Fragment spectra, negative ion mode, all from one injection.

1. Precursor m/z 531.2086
strong (>30%): 59.0138 [C2H3O2-] 71.0139 [C3H3O2-] 73.0295 [C3H5O2-] 101.0245 [C4H5O3-] 163.0614 [C6H11O5-] 179.1079 [C11H15O2-] 205.0714 [C8H13O6-] 531.2097 [C24H35O13- precursor]
medium (5-30%): 72.9932 [C2HO3-] 75.0087 [C2H3O3-] 85.0296 [C4H5O2-] 87.0088 [C3H3O3-] 87.0452 [C4H7O2-] 89.0244 [C3H5O3-] 103.0403 [C4H7O3-] 113.0246 [C5H5O3-] 115.0403 [C5H7O3-] 119.0352 [C4H7O4-] 119.0504 [C8H7O-] 131.0350 [C5H7O4-] 135.1180 [C10H15-] 143.0353 [C6H7O4-] 145.0298 [C9H5O2-] 145.0509 [C6H9O4-] 159.0819 [C11H11O-] 161.0971 [C11H13O-] 221.1184 [C13H17O3-] 223.0971 247.0820 279.0291 411.1660 455.0795
weak (<5%): 55.0189 [C3H3O-] 83.0139 [C4H3O2-] 161.0458 [C6H9O5-] 265.1096 [C14H17O5-]
ID: Likely formula C24H36O13 ([M-H]-, ion C24H35O13-). Collision energy 27.5.

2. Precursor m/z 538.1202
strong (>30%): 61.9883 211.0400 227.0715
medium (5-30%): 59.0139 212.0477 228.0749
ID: Not annotated. Collision energy 27.5.

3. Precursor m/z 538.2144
strong (>30%): 59.0138 [C2H3O2-] 61.9883
medium (5-30%): 431.2289 [C21H35O9-]
ID: Precursor ion composition C22H36NO14-; no structure assigned. Collision energy 27.5.

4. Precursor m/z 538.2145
strong (>30%): 61.9883
weak (<5%): 59.0138 [C2H3O2-]
ID: Formula only (level 4): ion C22H36NO14-; adduct uncertain. Collision energy 27.5.

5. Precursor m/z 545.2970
strong (>30%): 253.0929 [C9H17O8-] 291.1965 [C18H27O3-] 309.2073 [C18H29O4-]
medium (5-30%): 59.0138 [C2H3O2-] 71.0138 [C3H3O2-] 89.0245 [C3H5O3-] 101.0245 [C4H5O3-] 113.0244 [C5H5O3-] 177.0194 [C9H5O4-] 310.2110 545.2938 [C27H45O11- precursor]
weak (<5%): 85.0297 [C4H5O2-] 161.0455 [C6H9O5-]
ID: The ion is C27H45O11-. Collision energy 27.5.

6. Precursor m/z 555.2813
strong (>30%): 59.0139 [C2H3O2-]
medium (5-30%): 159.0454 [C10H7O2-] 467.3036 [C26H43O7- (loss of C2O4)]
ID: The ion is C28H43O11-. Collision energy 27.5.

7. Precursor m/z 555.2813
strong (>30%): 59.0139 [C2H3O2-]
weak (<5%): 467.3036 [C26H43O7- (loss of C2O4)]
ID: The ion is C28H43O11-. Collision energy 27.5.

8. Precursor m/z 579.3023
strong (>30%): 59.0138 [C2H3O2-] 519.2811 [C25H43O11- (loss of C2H4O2)]
medium (5-30%): 71.0139 [C3H3O2-] 73.0295 [C3H5O2-] 85.0295 [C4H5O2-] 101.0245 [C4H5O3-] 113.0246 [C5H5O3-] 161.0457 [C6H9O5-] 227.0352 [C13H7O4-] 255.0300 284.0325 285.0404 [C15H9O6-] 520.2845 537.2919 [C25H45O12- (loss of C2H2O)]
weak (<5%): 297.0401
ID: The ion is C27H47O13-. Collision energy 27.5.

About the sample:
Study organism: Nephrolepis auriculata
Mass spectrometer: Q Exactive
Data set: Reference metabolome of Nephrolepis auriculata, several tissues, redundant spectra removed
